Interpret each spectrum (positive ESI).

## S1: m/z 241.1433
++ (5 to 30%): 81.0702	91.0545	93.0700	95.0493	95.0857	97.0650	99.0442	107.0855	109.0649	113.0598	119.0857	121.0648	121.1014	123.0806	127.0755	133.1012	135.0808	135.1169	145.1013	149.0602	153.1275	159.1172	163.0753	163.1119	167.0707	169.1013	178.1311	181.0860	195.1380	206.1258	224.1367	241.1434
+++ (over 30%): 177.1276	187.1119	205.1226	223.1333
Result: Ion formula C13H21O4+; adduct and structure open. Confidence 1.00. Observed at 367 s.
Peak assignments: 241.1434: C13H21O4+ (precursor); 223.1333: C13H19O3+ (H2O lost); 205.1226: C13H17O2+ (2 H2O lost); 195.1380: C12H19O2+ (CH2O2 lost); 187.1119: C13H15O+ (3 H2O lost); 181.0860: C10H13O3+ (C3H8O lost); 177.1276: C12H17O+ (CH2O2 + H2O lost); 169.1013: C13H13+ (H8O4 lost); 167.0707: C9H11O3+ (C4H10O lost); 163.1119: C11H15O+ (C2H6O3 lost); 163.0753: C10H11O2+ (C3H10O2 lost); 159.1172: C12H15+ (CH6O4 lost); 153.1275: C10H17O+ (C3H4O3 lost); 145.1013: C11H13+ (C2H8O4 lost); 135.1169: C10H15+; 135.0808: C9H11O+; 133.1012: C10H13+; 127.0755: C7H11O2+; 123.0806: C8H11O+; 121.1014: C9H13+; 121.0648: C8H9O+; 119.0857: C9H11+; 113.0598: C6H9O2+; 109.0649: C7H9O+; 107.0855: C8H11+; 99.0442: C5H7O2+; 97.0650: C6H9O+; 95.0857: C7H11+; 95.0493: C6H7O+; 93.0700: C7H9+; 91.0545: C7H7+; 81.0702: C6H9+

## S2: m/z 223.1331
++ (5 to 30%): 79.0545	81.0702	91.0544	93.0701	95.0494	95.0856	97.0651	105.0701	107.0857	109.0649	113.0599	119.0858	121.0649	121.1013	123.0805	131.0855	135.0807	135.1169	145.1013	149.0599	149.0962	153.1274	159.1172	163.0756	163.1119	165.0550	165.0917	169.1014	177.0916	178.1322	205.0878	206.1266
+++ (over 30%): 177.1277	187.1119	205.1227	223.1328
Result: Ion formula C13H19O3+; adduct and structure open. Confidence 1.00. Observed at 371 s.
Peak assignments: 223.1328: C13H19O3+ (precursor); 205.1227: C13H17O2+ (H2O lost); 187.1119: C13H15O+ (2 H2O lost); 177.1277: C12H17O+ (CH2O2 lost); 177.0916: C11H13O2+ (C2H6O lost); 169.1014: C13H13+ (3 H2O lost); 165.0917: C10H13O2+ (C3H6O lost); 165.0550: C9H9O3+ (C4H10 lost); 163.1119: C11H15O+ (C2H4O2 lost); 163.0756: C10H11O2+ (C3H8O lost); 159.1172: C12H15+ (CH2O2 + H2O lost); 153.1274: C10H17O+ (C3H2O2 lost); 149.0962: C10H13O+ (C3H6O2 lost); 149.0599: C9H9O2+ (C4H10O lost); 145.1013: C11H13+ (C2H6O3 lost); 135.1169: C10H15+ (C3H4O3 lost); 135.0807: C9H11O+ (C4H8O2 lost); 131.0855: C10H11+ (C3H8O3 lost); 123.0805: C8H11O+; 121.1013: C9H13+; 121.0649: C8H9O+; 119.0858: C9H11+; 113.0599: C6H9O2+; 109.0649: C7H9O+; 107.0857: C8H11+; 105.0701: C8H9+; 97.0651: C6H9O+; 95.0856: C7H11+; 95.0494: C6H7O+; 93.0701: C7H9+; 91.0544: C7H7+; 81.0702: C6H9+; 79.0545: C6H7+

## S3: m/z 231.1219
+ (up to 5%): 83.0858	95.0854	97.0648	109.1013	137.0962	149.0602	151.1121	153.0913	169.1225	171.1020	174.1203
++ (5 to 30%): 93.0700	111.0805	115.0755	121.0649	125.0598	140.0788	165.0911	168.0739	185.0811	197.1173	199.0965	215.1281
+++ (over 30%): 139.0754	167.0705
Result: C11H19O5+; most likely C11H18O5 as [M+H]+. No structure assigned. Confidence 0.95. Observed at 365 s.
Ranked candidates for C11H18O5 [M+H]+: dimethyl 4-oxononanedioate, COC(=O)CCCCC(=O)CCC(=O)OC, p=18%; other, p=82%
Peak assignments: 199.0965: C10H15O4+ (CH4O lost); 185.0811: C9H13O4+ (C2H6O lost); 167.0705: C9H11O3+ (C2H8O2 lost); 165.0911: C10H13O2+ (CH6O3 lost); 139.0754: C8H11O2+ (C3H8O3 lost); 125.0598: C7H9O2+; 121.0649: C8H9O+; 115.0755: C6H11O2+; 111.0805: C7H11O+; 109.1013: C8H13+; 97.0648: C6H9O+; 93.0700: C7H9+

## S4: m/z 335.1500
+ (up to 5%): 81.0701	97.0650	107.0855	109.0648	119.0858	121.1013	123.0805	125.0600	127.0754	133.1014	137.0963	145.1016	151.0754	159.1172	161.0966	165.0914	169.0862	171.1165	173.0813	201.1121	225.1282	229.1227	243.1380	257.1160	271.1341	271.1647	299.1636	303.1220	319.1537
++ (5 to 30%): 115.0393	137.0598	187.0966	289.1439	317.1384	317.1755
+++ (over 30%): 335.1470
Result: Ion formula C18H23O6+; adduct and structure open. Confidence 0.96. Observed at 377 s.
Peak assignments: 335.1470: C18H23O6+ (precursor); 317.1384: C18H21O5+ (H2O lost); 303.1220: C17H19O5+ (CH4O lost); 289.1439: C17H21O4+ (CH2O2 lost); 271.1341: C17H19O3+ (CH2O2 + H2O lost); 257.1160: C16H17O3+ (C2H6O3 lost); 243.1380: C16H19O2+ (C2H4O4 lost); 229.1227: C15H17O2+; 225.1282: C16H17O+; 201.1121: C10H17O4+; 187.0966: C9H15O4+; 173.0813: C8H13O4+; 171.1165: C13H15+; 169.0862: C9H13O3+; 165.0914: C10H13O2+; 161.0966: C11H13O+; 159.1172: C12H15+; 151.0754: C9H11O2+; 145.1016: C11H13+; 137.0963: C9H13O+; 137.0598: C8H9O2+; 133.1014: C10H13+; 127.0754: C7H11O2+; 125.0600: C7H9O2+; 123.0805: C8H11O+; 121.1013: C9H13+; 119.0858: C9H11+; 115.0393: C5H7O3+; 109.0648: C7H9O+; 107.0855: C8H11+; 97.0650: C6H9O+; 81.0701: C6H9+

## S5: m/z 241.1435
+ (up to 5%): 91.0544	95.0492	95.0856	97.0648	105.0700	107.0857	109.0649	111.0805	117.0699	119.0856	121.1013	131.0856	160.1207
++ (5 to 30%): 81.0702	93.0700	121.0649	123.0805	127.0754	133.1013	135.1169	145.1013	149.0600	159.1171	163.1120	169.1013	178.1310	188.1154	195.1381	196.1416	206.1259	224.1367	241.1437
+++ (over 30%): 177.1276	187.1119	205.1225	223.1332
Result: Ion formula C13H21O4+; adduct and structure open. Confidence 1.00. Observed at 379 s.
Peak assignments: 241.1437: C13H21O4+ (precursor); 223.1332: C13H19O3+ (H2O lost); 205.1225: C13H17O2+ (2 H2O lost); 195.1381: C12H19O2+ (CH2O2 lost); 187.1119: C13H15O+ (3 H2O lost); 177.1276: C12H17O+ (CH2O2 + H2O lost); 169.1013: C13H13+ (H8O4 lost); 163.1120: C11H15O+ (C2H6O3 lost); 159.1171: C12H15+ (CH6O4 lost); 145.1013: C11H13+ (C2H8O4 lost); 135.1169: C10H15+; 133.1013: C10H13+; 127.0754: C7H11O2+; 123.0805: C8H11O+; 121.1013: C9H13+; 121.0649: C8H9O+; 117.0699: C9H9+; 109.0649: C7H9O+; 107.0857: C8H11+; 95.0856: C7H11+; 93.0700: C7H9+; 91.0544: C7H7+; 81.0702: C6H9+

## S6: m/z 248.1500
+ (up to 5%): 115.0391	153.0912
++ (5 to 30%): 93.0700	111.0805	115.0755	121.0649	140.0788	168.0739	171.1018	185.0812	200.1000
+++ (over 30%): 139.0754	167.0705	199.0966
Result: C11H22NO5+; most likely C11H18O5 as [M+NH4]+. No structure assigned. Confidence 0.98. Observed at 374 s.
Peak assignments: 199.0966: C10H15O4+ (CH7NO lost); 185.0812: C9H13O4+ (C2H9NO lost); 171.1018: C9H15O3+ (C2H7NO2 lost); 167.0705: C9H11O3+ (C2H11NO2 lost); 153.0912: C9H13O2+ (C2H9NO3 lost); 139.0754: C8H11O2+; 121.0649: C8H9O+; 115.0755: C6H11O2+; 111.0805: C7H11O+; 93.0700: C7H9+

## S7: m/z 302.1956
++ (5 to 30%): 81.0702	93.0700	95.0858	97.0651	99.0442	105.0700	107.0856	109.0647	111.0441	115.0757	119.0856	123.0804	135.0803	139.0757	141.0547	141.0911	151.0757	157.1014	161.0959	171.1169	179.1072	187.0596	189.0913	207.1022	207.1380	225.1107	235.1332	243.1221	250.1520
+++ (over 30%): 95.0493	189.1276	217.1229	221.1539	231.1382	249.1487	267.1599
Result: C15H28NO5+; most likely C15H24O5 as [M+NH4]+. No structure assigned. Confidence 0.98. Observed at 368 s.
Peak assignments: 267.1599: C15H23O4+ (H2O + NH3 lost); 249.1487: C15H21O3+ (2 H2O + NH3 lost); 243.1221: C12H19O5+ (C3H9N lost); 235.1332: C14H19O3+ (CH9NO2 lost); 231.1382: C15H19O2+ (H9NO3 lost); 221.1539: C14H21O2+ (CH7NO3 lost); 217.1229: C14H17O2+ (CH11NO3 lost); 207.1380: C13H19O2+ (C2H9NO3 lost); 207.1022: C12H15O3+ (C3H13NO2 lost); 189.1276: C13H17O+; 189.0913: C12H13O2+; 187.0596: C8H11O5+; 171.1169: C13H15+; 161.0959: C11H13O+; 157.1014: C12H13+; 151.0757: C9H11O2+; 141.0911: C8H13O2+; 141.0547: C7H9O3+; 139.0757: C8H11O2+; 135.0803: C9H11O+; 123.0804: C8H11O+; 119.0856: C9H11+; 115.0757: C6H11O2+; 111.0441: C6H7O2+; 109.0647: C7H9O+; 107.0856: C8H11+; 105.0700: C8H9+; 99.0442: C5H7O2+; 97.0651: C6H9O+; 95.0858: C7H11+; 95.0493: C6H7O+; 93.0700: C7H9+; 81.0702: C6H9+

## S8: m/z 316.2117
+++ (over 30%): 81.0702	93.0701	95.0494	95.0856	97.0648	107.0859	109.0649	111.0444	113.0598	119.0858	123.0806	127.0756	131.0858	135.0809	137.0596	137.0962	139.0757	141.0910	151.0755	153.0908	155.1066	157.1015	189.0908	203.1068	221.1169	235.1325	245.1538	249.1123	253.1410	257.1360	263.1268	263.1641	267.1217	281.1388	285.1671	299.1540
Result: Ion formula C16H30NO5+; adduct and structure open. Confidence 0.94. Observed at 364 s.
Ranked candidates for C16H26O5 [M+NH4]+: Artemether, COC1OC2OC3(C)CCC4C(C)CCC(C1C)C24OO3, p=20%; other, p=80%
Peak assignments: 263.1641: C16H23O3+ (2 H2O + NH3 lost); 245.1538: C16H21O2+ (H9NO3 lost); 235.1325: C14H19O3+ (C2H11NO2 lost); 221.1169: C13H17O3+ (C3H13NO2 lost); 203.1068: C13H15O2+; 157.1015: C12H13+; 155.1066: C9H15O2+; 153.0908: C9H13O2+; 151.0755: C9H11O2+; 141.0910: C8H13O2+; 139.0757: C8H11O2+; 137.0962: C9H13O+; 137.0596: C8H9O2+; 135.0809: C9H11O+; 131.0858: C10H11+; 127.0756: C7H11O2+; 123.0806: C8H11O+; 119.0858: C9H11+; 113.0598: C6H9O2+; 111.0444: C6H7O2+; 109.0649: C7H9O+; 107.0859: C8H11+; 97.0648: C6H9O+; 95.0856: C7H11+; 95.0494: C6H7O+; 93.0701: C7H9+; 81.0702: C6H9+

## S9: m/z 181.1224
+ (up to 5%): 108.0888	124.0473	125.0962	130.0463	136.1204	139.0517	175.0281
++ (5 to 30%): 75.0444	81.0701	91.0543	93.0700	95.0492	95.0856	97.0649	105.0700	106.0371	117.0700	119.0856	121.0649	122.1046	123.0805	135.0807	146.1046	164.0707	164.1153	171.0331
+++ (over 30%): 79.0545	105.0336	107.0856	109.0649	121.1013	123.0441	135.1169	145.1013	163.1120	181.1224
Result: Ion formula C11H17O2+; adduct and structure open. May be an in-source fragment. Confidence 1.00. Observed at 376 s.
Peak assignments: 181.1224: C11H17O2+ (precursor); 163.1120: C11H15O+ (H2O lost); 145.1013: C11H13+ (2 H2O lost); 135.1169: C10H15+ (CH2O2 lost); 135.0807: C9H11O+ (C2H6O lost); 125.0962: C8H13O+ (C3H4O lost); 123.0805: C8H11O+ (C3H6O lost); 123.0441: C7H7O2+ (C4H10 lost); 121.1013: C9H13+ (C2H4O2 lost); 121.0649: C8H9O+ (C3H8O lost); 119.0856: C9H11+ (C2H6O2 lost); 117.0700: C9H9+ (C2H8O2 lost); 109.0649: C7H9O+ (C4H8O lost); 107.0856: C8H11+ (C3H6O2 lost); 105.0700: C8H9+ (C3H8O2 lost); 97.0649: C6H9O+ (C5H8O lost); 95.0856: C7H11+ (C4H6O2 lost); 95.0492: C6H7O+ (C5H10O lost); 93.0700: C7H9+ (C4H8O2 lost); 91.0543: C7H7+ (C4H10O2 lost); 81.0701: C6H9+; 79.0545: C6H7+; 75.0444: C3H7O2+

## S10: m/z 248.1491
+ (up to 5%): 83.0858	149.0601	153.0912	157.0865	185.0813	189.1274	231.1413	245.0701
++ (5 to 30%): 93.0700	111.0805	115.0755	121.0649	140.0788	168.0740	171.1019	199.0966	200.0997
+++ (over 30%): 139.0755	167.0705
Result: C11H22NO5+; most likely C11H18O5 as [M+NH4]+. No structure assigned. Confidence 0.96. Observed at 367 s.
Peak assignments: 199.0966: C10H15O4+ (CH7NO lost); 185.0813: C9H13O4+ (C2H9NO lost); 171.1019: C9H15O3+ (C2H7NO2 lost); 167.0705: C9H11O3+ (C2H11NO2 lost); 153.0912: C9H13O2+ (C2H9NO3 lost); 139.0755: C8H11O2+; 121.0649: C8H9O+; 115.0755: C6H11O2+; 111.0805: C7H11O+; 93.0700: C7H9+

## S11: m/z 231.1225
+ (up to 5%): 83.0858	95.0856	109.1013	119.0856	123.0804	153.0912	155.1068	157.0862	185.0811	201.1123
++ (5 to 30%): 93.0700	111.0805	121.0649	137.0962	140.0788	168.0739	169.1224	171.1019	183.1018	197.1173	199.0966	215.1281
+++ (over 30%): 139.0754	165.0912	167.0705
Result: C11H19O5+; most likely C11H18O5 as [M+H]+. No structure assigned. Confidence 0.94. Observed at 377 s.
Ranked candidates for C11H18O5 [M+H]+: dimethyl 4-oxononanedioate, COC(=O)CCCCC(=O)CCC(=O)OC, p=17%; other, p=83%
Peak assignments: 199.0966: C10H15O4+ (CH4O lost); 183.1018: C10H15O3+ (CH4O2 lost); 171.1019: C9H15O3+ (C2H4O2 lost); 169.1224: C10H17O2+ (CH2O3 lost); 167.0705: C9H11O3+ (C2H8O2 lost); 165.0912: C10H13O2+ (CH6O3 lost); 153.0912: C9H13O2+ (C2H6O3 lost); 139.0754: C8H11O2+ (C3H8O3 lost); 137.0962: C9H13O+ (C2H6O4 lost); 121.0649: C8H9O+; 111.0805: C7H11O+; 93.0700: C7H9+

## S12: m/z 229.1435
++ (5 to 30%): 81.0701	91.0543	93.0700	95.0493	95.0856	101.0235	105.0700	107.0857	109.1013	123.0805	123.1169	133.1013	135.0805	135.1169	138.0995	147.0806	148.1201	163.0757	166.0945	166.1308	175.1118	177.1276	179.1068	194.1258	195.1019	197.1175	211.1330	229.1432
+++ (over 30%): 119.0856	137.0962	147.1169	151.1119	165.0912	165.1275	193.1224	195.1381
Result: Ion formula C12H21O4+; adduct and structure open. Confidence 1.00. Observed at 379 s.
Peak assignments: 229.1432: C12H21O4+ (precursor); 211.1330: C12H19O3+ (H2O lost); 197.1175: C11H17O3+ (CH4O lost); 195.1019: C11H15O3+ (CH6O lost); 193.1224: C12H17O2+ (2 H2O lost); 179.1068: C11H15O2+ (CH6O2 lost); 175.1118: C12H15O+ (3 H2O lost); 165.1275: C11H17O+ (CH2O2 + H2O lost); 165.0912: C10H13O2+ (C2H8O2 lost); 163.0757: C10H11O2+ (C2H10O2 lost); 151.1119: C10H15O+ (C2H6O3 lost); 147.1169: C11H15+ (CH6O4 lost); 147.0806: C10H11O+ (C2H10O3 lost); 137.0962: C9H13O+ (C3H8O3 lost); 135.1169: C10H15+ (C2H6O4 lost); 135.0805: C9H11O+ (C3H10O3 lost); 133.1013: C10H13+ (C2H8O4 lost); 123.1169: C9H15+; 123.0805: C8H11O+; 119.0856: C9H11+; 109.1013: C8H13+; 107.0857: C8H11+; 105.0700: C8H9+; 101.0235: C4H5O3+; 95.0856: C7H11+; 95.0493: C6H7O+; 93.0700: C7H9+; 91.0543: C7H7+; 81.0701: C6H9+

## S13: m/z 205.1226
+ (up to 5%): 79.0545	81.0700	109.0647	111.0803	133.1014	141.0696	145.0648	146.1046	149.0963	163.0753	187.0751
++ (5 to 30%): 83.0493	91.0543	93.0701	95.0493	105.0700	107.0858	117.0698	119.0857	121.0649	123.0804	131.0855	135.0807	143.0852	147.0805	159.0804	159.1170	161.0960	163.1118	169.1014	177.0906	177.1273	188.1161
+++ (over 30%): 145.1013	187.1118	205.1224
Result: Ion formula C13H17O2+; adduct and structure open. Confidence 1.00. Observed at 379 s.
Peak assignments: 205.1224: C13H17O2+ (precursor); 187.1118: C13H15O+ (H2O lost); 177.1273: C12H17O+ (CO lost); 177.0906: C11H13O2+ (C2H4 lost); 169.1014: C13H13+ (2 H2O lost); 163.1118: C11H15O+ (C2H2O lost); 163.0753: C10H11O2+ (C3H6 lost); 161.0960: C11H13O+ (C2H4O lost); 159.1170: C12H15+ (CH2O2 lost); 159.0804: C11H11O+ (C2H6O lost); 149.0963: C10H13O+ (C3H4O lost); 147.0805: C10H11O+ (C3H6O lost); 145.1013: C11H13+ (C2H4O2 lost); 145.0648: C10H9O+ (C3H8O lost); 143.0852: C11H11+ (C2H6O2 lost); 141.0696: C11H9+ (C2H8O2 lost); 135.0807: C9H11O+ (C4H6O lost); 133.1014: C10H13+ (C3H4O2 lost); 131.0855: C10H11+ (C3H6O2 lost); 123.0804: C8H11O+ (C5H6O lost); 121.0649: C8H9O+ (C5H8O lost); 119.0857: C9H11+ (C4H6O2 lost); 117.0698: C9H9+ (C4H8O2 lost); 111.0803: C7H11O+ (C6H6O lost); 109.0647: C7H9O+ (C6H8O lost); 107.0858: C8H11+ (C5H6O2 lost); 105.0700: C8H9+; 95.0493: C6H7O+; 93.0701: C7H9+; 91.0543: C7H7+; 83.0493: C5H7O+; 81.0700: C6H9+; 79.0545: C6H7+

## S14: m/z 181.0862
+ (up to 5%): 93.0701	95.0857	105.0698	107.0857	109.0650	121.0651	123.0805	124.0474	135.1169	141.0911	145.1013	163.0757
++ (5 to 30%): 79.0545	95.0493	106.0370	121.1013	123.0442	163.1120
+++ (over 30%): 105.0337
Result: Ion formula C10H13O3+; adduct and structure open. Likely class: Benzene and substituted derivatives. Confidence 1.00. Observed at 369 s.
Peak assignments: 123.0442: C7H7O2+ (C3H6O lost); 107.0857: C8H11+ (C2H2O3 lost); 105.0337: C7H5O+ (C3H8O2 lost); 95.0857: C7H11+ (C3H2O3 lost); 95.0493: C6H7O+ (C4H6O2 lost); 93.0701: C7H9+ (C3H4O3 lost); 79.0545: C6H7+

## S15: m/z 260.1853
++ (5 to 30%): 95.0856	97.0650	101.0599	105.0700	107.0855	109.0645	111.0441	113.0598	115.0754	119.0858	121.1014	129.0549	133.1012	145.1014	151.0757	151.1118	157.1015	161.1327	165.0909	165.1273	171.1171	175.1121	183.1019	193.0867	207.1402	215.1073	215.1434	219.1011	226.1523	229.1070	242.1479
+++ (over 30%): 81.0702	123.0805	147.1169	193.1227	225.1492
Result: C13H26NO4+; most likely C13H22O4 as [M+NH4]+. No structure assigned. Confidence 0.93. Observed at 376 s.
Peak assignments: 225.1492: C13H21O3+ (H2O + NH3 lost); 193.1227: C12H17O2+ (CH9NO2 lost); 183.1019: C10H15O3+ (C3H11NO lost); 175.1121: C12H15O+ (CH11NO3 lost); 171.1171: C13H15+ (H11NO4 lost); 165.1273: C11H17O+ (C2H9NO3 lost); 165.0909: C10H13O2+ (C3H13NO2 lost); 161.1327: C12H17+ (CH9NO4 lost); 157.1015: C12H13+; 151.1118: C10H15O+; 147.1169: C11H15+; 145.1014: C11H13+; 133.1012: C10H13+; 129.0549: C6H9O3+; 123.0805: C8H11O+; 121.1014: C9H13+; 119.0858: C9H11+; 115.0754: C6H11O2+; 113.0598: C6H9O2+; 111.0441: C6H7O2+; 109.0645: C7H9O+; 107.0855: C8H11+; 105.0700: C8H9+; 101.0599: C5H9O2+; 97.0650: C6H9O+; 95.0856: C7H11+; 81.0702: C6H9+

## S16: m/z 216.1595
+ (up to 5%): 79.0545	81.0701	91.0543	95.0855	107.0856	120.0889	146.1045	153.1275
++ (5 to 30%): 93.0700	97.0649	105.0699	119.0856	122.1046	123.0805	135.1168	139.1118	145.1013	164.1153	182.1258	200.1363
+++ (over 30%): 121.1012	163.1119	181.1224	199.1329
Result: Ion formula C11H22NO3+; adduct and structure open. Confidence 1.00. Observed at 364 s.
Peak assignments: 199.1329: C11H19O3+ (NH3 lost); 181.1224: C11H17O2+ (H2O + NH3 lost); 163.1119: C11H15O+ (2 H2O + NH3 lost); 145.1013: C11H13+ (H9NO3 lost); 139.1118: C9H15O+ (C2H7NO2 lost); 135.1168: C10H15+ (CH7NO3 lost); 123.0805: C8H11O+ (C3H11NO2 lost); 121.1012: C9H13+ (C2H9NO3 lost); 119.0856: C9H11+ (C2H11NO3 lost); 107.0856: C8H11+; 105.0699: C8H9+; 97.0649: C6H9O+; 93.0700: C7H9+

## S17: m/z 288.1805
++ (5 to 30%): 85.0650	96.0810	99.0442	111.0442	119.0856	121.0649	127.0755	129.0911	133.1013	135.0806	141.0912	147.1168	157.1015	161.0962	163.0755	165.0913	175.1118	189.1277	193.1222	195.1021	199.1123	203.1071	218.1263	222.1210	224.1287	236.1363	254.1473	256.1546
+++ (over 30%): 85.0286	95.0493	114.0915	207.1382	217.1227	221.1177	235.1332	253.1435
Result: Ion formula C14H26NO5+; adduct and structure open. Confidence 1.00. Observed at 369 s.
Peak assignments: 256.1546: C13H22NO4+ (CH4O lost); 253.1435: C14H21O4+ (H2O + NH3 lost); 235.1332: C14H19O3+ (2 H2O + NH3 lost); 224.1287: C12H18NO3+ (C2H8O2 lost); 221.1177: C13H17O3+ (CH9NO2 lost); 217.1227: C14H17O2+ (H9NO3 lost); 207.1382: C13H19O2+ (CH7NO3 lost); 203.1071: C13H15O2+ (CH11NO3 lost); 199.1123: C14H15O+ (H11NO4 lost); 195.1021: C11H15O3+ (C3H11NO2 lost); 193.1222: C12H17O2+ (C2H9NO3 lost); 189.1277: C13H17O+ (CH9NO4 lost); 175.1118: C12H15O+; 161.0962: C11H13O+; 157.1015: C12H13+; 147.1168: C11H15+; 141.0912: C8H13O2+; 135.0806: C9H11O+; 133.1013: C10H13+; 129.0911: C7H13O2+; 127.0755: C7H11O2+; 121.0649: C8H9O+; 119.0856: C9H11+; 111.0442: C6H7O2+; 99.0442: C5H7O2+; 95.0493: C6H7O+; 85.0650: C5H9O+; 85.0286: C4H5O2+

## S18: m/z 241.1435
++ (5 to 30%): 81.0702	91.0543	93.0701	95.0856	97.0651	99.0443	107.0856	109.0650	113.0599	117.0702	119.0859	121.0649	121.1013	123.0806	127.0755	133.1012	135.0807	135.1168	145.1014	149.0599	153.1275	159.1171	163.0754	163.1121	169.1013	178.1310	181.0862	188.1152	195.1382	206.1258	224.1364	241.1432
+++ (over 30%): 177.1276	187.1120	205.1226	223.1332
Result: Ion formula C13H21O4+; adduct and structure open. Confidence 1.00. Observed at 373 s.
Peak assignments: 241.1432: C13H21O4+ (precursor); 223.1332: C13H19O3+ (H2O lost); 205.1226: C13H17O2+ (2 H2O lost); 195.1382: C12H19O2+ (CH2O2 lost); 187.1120: C13H15O+ (3 H2O lost); 181.0862: C10H13O3+ (C3H8O lost); 177.1276: C12H17O+ (CH2O2 + H2O lost); 169.1013: C13H13+ (H8O4 lost); 163.1121: C11H15O+ (C2H6O3 lost); 163.0754: C10H11O2+ (C3H10O2 lost); 159.1171: C12H15+ (CH6O4 lost); 153.1275: C10H17O+ (C3H4O3 lost); 145.1014: C11H13+ (C2H8O4 lost); 135.1168: C10H15+; 135.0807: C9H11O+; 133.1012: C10H13+; 127.0755: C7H11O2+; 123.0806: C8H11O+; 121.1013: C9H13+; 121.0649: C8H9O+; 119.0859: C9H11+; 117.0702: C9H9+; 113.0599: C6H9O2+; 109.0650: C7H9O+; 107.0856: C8H11+; 99.0443: C5H7O2+; 97.0651: C6H9O+; 95.0856: C7H11+; 93.0701: C7H9+; 91.0543: C7H7+; 81.0702: C6H9+

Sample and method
Source given for the study: environmental samples
Acquired on: Q Exactive
Preparation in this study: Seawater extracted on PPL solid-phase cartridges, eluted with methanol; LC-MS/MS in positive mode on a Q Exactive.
Sample metadata: method: positive mode; extract: PPL solid-phase extraction; material: seawater dissolved organic matter
Dataset: Marine DOM Hawaii K-Bay Survey
Keywords: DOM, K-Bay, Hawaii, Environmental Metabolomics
